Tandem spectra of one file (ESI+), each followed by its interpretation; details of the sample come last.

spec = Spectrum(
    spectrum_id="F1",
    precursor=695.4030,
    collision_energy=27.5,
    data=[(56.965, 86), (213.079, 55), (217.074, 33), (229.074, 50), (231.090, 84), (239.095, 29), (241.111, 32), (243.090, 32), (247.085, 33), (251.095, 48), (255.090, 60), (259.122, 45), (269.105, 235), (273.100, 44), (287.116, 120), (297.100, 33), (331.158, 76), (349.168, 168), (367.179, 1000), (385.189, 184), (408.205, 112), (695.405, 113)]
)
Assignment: Not annotated.

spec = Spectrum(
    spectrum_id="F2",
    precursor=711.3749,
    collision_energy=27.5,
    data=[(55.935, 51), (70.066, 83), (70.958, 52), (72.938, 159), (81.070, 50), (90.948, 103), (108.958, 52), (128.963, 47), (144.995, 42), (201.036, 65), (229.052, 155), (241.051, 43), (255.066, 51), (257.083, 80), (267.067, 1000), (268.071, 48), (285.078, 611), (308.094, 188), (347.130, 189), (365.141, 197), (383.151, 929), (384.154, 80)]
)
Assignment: No annotation.

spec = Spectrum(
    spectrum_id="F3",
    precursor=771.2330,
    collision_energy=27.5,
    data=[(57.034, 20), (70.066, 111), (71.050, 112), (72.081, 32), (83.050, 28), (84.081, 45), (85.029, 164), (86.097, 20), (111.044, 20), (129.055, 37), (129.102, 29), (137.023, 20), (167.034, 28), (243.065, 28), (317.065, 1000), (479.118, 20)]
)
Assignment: Not annotated.

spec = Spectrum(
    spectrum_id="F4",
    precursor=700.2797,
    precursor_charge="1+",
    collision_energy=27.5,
    data=[(70.066, 39), (85.029, 66, "C4H5O2+"), (115.054, 59, "C9H7+"), (122.036, 36), (129.070, 46, "C10H9+"), (131.049, 24, "C9H7O+"), (137.059, 717, "C8H9O2+"), (143.049, 100, "C10H7O+"), (157.065, 46, "C11H9O+"), (160.052, 155, "C10H8O2+•"), (161.059, 23, "C10H9O2+"), (172.052, 24), (175.075, 1000, "C11H11O2+"), (187.075, 342, "C12H11O2+"), (189.091, 68, "C12H13O2+"), (205.086, 235, "C12H13O3+"), (217.085, 35, "C13H13O3+"), (235.096, 300, "C13H15O4+"), (271.096, 38, "C16H15O4+"), (291.101, 52), (323.127, 69, "C20H19O4+"), (341.138, 106, "C20H21O5+")]
)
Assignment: C32H42O16, seen as [M+NH4]+. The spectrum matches Pinoresinol diglucoside, COc1cc(C2OCC3C(c4ccc(OC5OC(CO)C(O)C(O)C5O)c(OC)c4)OCC23)ccc1OC1OC(CO)C(O)C(O)C1O (MSI level 2). Regioisomers cannot be ruled out by MS2.

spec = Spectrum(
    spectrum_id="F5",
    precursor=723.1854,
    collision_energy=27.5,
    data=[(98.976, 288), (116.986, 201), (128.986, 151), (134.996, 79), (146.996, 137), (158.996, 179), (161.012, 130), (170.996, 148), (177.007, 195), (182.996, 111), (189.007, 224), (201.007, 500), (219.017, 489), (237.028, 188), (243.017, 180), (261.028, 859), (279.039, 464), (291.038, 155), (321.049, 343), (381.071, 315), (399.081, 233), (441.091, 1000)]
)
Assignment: Unknown.

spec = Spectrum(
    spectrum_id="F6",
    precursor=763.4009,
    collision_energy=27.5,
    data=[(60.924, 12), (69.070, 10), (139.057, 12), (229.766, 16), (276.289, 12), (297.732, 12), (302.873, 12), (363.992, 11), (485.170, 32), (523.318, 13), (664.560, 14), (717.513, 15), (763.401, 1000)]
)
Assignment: Unknown.

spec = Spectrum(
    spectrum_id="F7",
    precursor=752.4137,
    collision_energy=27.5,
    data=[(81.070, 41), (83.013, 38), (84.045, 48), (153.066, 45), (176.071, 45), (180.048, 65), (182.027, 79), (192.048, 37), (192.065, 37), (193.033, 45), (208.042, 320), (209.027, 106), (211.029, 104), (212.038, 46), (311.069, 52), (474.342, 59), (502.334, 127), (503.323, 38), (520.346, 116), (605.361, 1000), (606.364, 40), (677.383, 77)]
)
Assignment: Unknown.

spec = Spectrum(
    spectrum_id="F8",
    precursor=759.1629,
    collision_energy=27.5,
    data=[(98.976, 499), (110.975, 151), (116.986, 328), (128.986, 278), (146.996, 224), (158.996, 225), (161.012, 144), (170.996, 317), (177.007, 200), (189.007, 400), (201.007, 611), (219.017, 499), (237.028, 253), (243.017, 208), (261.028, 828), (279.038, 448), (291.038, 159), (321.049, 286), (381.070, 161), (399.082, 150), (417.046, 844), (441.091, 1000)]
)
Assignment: Unknown.

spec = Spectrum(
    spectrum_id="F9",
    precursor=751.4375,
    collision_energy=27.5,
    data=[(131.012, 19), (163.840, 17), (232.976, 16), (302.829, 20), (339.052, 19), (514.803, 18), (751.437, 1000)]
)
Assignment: Not annotated.

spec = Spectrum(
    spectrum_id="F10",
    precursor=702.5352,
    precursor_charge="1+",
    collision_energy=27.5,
    data=[(55.055, 21), (57.071, 1000, "C4H9+"), (59.050, 203, "C3H7O+"), (71.086, 754, "C5H11+"), (83.086, 28), (85.102, 614, "C6H13+"), (87.045, 84, "C4H7O2+"), (89.060, 650, "C4H9O2+"), (97.102, 24), (99.117, 118, "C7H15+"), (113.133, 43, "C8H17+"), (117.091, 47, "C6H13O2+"), (130.087, 25), (131.070, 35), (133.086, 484, "C6H13O3+"), (155.179, 75, "C11H23+"), (175.097, 26), (177.112, 173, "C8H17O4+"), (213.221, 151, "C14H29O+"), (221.138, 31), (271.263, 58, "C17H35O2+"), (415.252, 83)]
)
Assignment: Likely formula C35H72O12 ([M+NH4]+, ion C35H76NO12+). (p = 0.93).
Possible structures for C35H72O12 [M+NH4]+ (probability): 0.30 CCCCCCCCCCCCCOCCOCCOCCOCCOCCOCCOCCOCCOCCOCCOCCO; 0.08 CC(C)CCCCCCCCCCOCCOCCOCCOCCOCCOCCOCCOCCOCCOCCOCCO; 0.62 something else

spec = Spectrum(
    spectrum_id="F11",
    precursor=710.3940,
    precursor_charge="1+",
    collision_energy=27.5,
    data=[(55.055, 134, "C4H7+"), (61.029, 114, "C2H5O2+"), (67.055, 304, "C5H7+"), (69.071, 172, "C5H9+"), (79.055, 233, "C6H7+"), (81.070, 278, "C6H9+"), (83.086, 141, "C6H11+"), (85.029, 174, "C4H5O2+"), (91.055, 178, "C7H7+"), (93.070, 275, "C7H9+"), (95.086, 217, "C7H11+"), (105.070, 193, "C8H9+"), (107.086, 198, "C8H11+"), (109.101, 114, "C8H13+"), (119.086, 165, "C9H11+"), (121.101, 171, "C9H13+"), (133.101, 160, "C10H13+"), (135.117, 130, "C10H15+"), (147.117, 204, "C11H15+"), (259.206, 193, "C18H27O+"), (277.216, 242, "C18H29O2+"), (351.253, 1000, "C21H35O4+")]
)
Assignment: Likely formula C33H56O15 ([M+NH4]+, ion C33H60NO15+). (p = 0.92).

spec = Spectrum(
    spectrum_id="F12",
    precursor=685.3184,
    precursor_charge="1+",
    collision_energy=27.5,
    data=[(60.045, 44, "C2H6NO+"), (70.066, 57, "C4H8N+"), (84.081, 21), (86.097, 289, "C5H12N+"), (103.055, 24), (120.081, 1000, "C8H10N+"), (173.128, 74, "C8H17N2O2+"), (177.102, 296, "C10H13N2O+"), (201.123, 26), (205.097, 131, "C11H13N2O2+"), (217.097, 40, "C12H13N2O2+"), (233.164, 21), (261.159, 31), (274.118, 168, "C14H16N3O3+"), (281.113, 68, "C13H17N2O5+"), (292.129, 135, "C14H18N3O4+"), (342.181, 27), (359.207, 55), (377.217, 32), (387.202, 140), (405.213, 42), (524.286, 36)]
)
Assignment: Likely formula C33H44N6O10 ([M+H]+, ion C33H45N6O10+). Class: Peptidomimetics. (p = 0.95).
Possible structures for C33H44N6O10 [M+H]+ (probability): 0.14 CC(C)CC(NC(=O)C(CO)NC(=O)C(Cc1ccccc1)NC(=O)CN)C(=O)NC(Cc1ccccc1)C(=O)NC(CC(=O)O)C(=O)O (in silico); 0.86 something else

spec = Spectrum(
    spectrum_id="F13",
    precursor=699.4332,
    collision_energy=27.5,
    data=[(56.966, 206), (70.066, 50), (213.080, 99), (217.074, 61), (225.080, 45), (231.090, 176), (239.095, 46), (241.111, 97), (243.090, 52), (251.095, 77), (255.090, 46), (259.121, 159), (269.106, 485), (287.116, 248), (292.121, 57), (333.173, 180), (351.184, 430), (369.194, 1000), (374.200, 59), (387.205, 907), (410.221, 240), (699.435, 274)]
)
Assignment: Unassigned.

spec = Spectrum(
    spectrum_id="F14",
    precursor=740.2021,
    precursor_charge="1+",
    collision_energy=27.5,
    data=[(70.066, 250), (83.013, 140, "C4H3O2+"), (101.024, 116, "C4H5O3+"), (107.049, 136, "C7H7O+"), (115.039, 314, "C5H7O3+"), (181.065, 117, "C13H9O+"), (189.039, 145, "C7H9O6+"), (191.085, 159, "C15H11+"), (194.072, 136, "C14H10O+•"), (195.080, 124, "C14H11O+"), (209.060, 150, "C14H9O2+"), (209.096, 357, "C15H13O+"), (219.080, 201, "C16H11O+"), (223.075, 182, "C15H11O2+"), (225.091, 99, "C15H13O2+"), (237.091, 1000, "C16H13O2+"), (239.107, 229, "C16H15O2+"), (255.101, 166, "C16H15O3+"), (265.086, 320, "C17H13O3+"), (283.096, 419, "C17H15O4+"), (311.091, 948, "C18H15O5+"), (481.112, 194, "C25H21O10+")]
)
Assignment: Level 4: C32H38NO19+.

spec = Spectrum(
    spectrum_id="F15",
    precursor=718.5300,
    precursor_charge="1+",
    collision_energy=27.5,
    data=[(57.071, 585, "C4H9+"), (59.050, 141, "C3H7O+"), (71.086, 528, "C5H11+"), (73.065, 51, "C4H9O+"), (85.102, 490, "C6H13+"), (87.045, 179, "C4H7O2+"), (89.060, 1000, "C4H9O2+"), (99.117, 46, "C7H15+"), (103.076, 70, "C5H11O2+"), (107.071, 45, "C4H11O3+"), (117.091, 39), (130.086, 33), (131.070, 49, "C6H11O3+"), (133.086, 772, "C6H13O3+"), (141.163, 50, "C10H21+"), (175.097, 39), (177.112, 315, "C8H17O4+"), (199.205, 55, "C13H27O+"), (221.138, 53, "C10H21O5+"), (243.232, 44, "C15H31O2+"), (283.174, 27), (503.306, 63, "C22H47O12+")]
)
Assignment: Likely formula C35H72O13 ([M+NH4]+, ion C35H76NO13+). (p = 0.98).
Possible structures for C35H72O13 [M+NH4]+ (probability): 0.48 CCCCCCCCCCCOCCOCCOCCOCCOCCOCCOCCOCCOCCOCCOCCOCCO; 0.52 something else

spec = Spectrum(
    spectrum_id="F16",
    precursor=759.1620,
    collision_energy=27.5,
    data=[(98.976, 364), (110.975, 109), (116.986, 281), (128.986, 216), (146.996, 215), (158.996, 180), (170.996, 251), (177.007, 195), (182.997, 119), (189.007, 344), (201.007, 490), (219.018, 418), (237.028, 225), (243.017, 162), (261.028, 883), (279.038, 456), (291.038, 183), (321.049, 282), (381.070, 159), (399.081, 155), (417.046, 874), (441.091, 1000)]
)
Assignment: Unknown.

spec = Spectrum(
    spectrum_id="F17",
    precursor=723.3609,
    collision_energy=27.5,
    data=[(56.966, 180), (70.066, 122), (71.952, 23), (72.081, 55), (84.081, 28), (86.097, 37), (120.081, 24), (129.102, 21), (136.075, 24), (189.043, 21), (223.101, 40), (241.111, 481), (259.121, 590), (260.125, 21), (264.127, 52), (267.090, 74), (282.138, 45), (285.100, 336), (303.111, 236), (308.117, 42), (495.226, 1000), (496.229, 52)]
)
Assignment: Unknown.

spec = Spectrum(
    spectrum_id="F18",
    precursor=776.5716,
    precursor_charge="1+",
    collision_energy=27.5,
    data=[(57.071, 975, "C4H9+"), (59.050, 298, "C3H7O+"), (71.086, 1000, "C5H11+"), (83.086, 43, "C6H11+"), (85.102, 894, "C6H13+"), (87.045, 130, "C4H7O2+"), (89.060, 869, "C4H9O2+"), (99.117, 96, "C7H15+"), (101.096, 25), (107.071, 31), (117.091, 55, "C6H13O2+"), (130.086, 44), (131.070, 66, "C6H11O3+"), (133.086, 710, "C6H13O3+"), (141.163, 105, "C10H21+"), (175.097, 45, "C8H15O4+"), (177.112, 233, "C8H17O4+"), (199.205, 195, "C13H27O+"), (221.139, 36), (257.248, 74, "C16H33O2+"), (503.306, 96, "C22H47O12+"), (776.562, 31)]
)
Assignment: Likely formula C38H78O14 ([M+NH4]+, ion C38H82NO14+). (p = 0.91).
Possible structures for C38H78O14 [M+NH4]+ (probability): 0.47 CCCCCCCCCCCCOCCOCCOCCOCCOCCOCCOCCOCCOCCOCCOCCOCCOCCO; 0.53 something else

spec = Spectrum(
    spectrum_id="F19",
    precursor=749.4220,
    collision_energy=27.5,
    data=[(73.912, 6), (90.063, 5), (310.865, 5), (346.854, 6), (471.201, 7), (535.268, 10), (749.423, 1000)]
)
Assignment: No annotation.

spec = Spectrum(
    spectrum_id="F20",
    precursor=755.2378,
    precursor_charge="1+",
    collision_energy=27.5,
    data=[(70.066, 52), (71.050, 102, "C4H7O+"), (83.050, 28, "C5H7O+"), (84.081, 23), (85.029, 148, "C4H5O2+"), (119.049, 21), (121.028, 24), (129.055, 38, "C6H9O3+"), (147.044, 76), (167.034, 21), (301.070, 1000, "C16H13O6+"), (302.074, 20)]
)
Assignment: Level 2: Oxytroflavoside G | C34H42O19 | [M+H]+ | COc1cc(O)c2c(=O)c(OC3OC(COC4OC(C)C(O)C(O)C4O)C(O)C(O)C3OC3OC(C)C(O)C(O)C3O)c(-c3ccc(O)cc3)oc2c1 The isomer Catharticin (COc1cc(O)c2c(=O)c(OC3OC(COC4OC(C)C(O)C(OC5OC(C)C(O)C(O)C5O)C4O)C(O)C(O)C3O)c(-c3ccc(O)cc3)oc2c1) fits about as well.

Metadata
Organism listed for the study: Polygonatum cyrtonema
Instrument: Q Exactive
Data set: Reference metabolome of Polygonatum cyrtonema, several tissues, redundant spectra removed
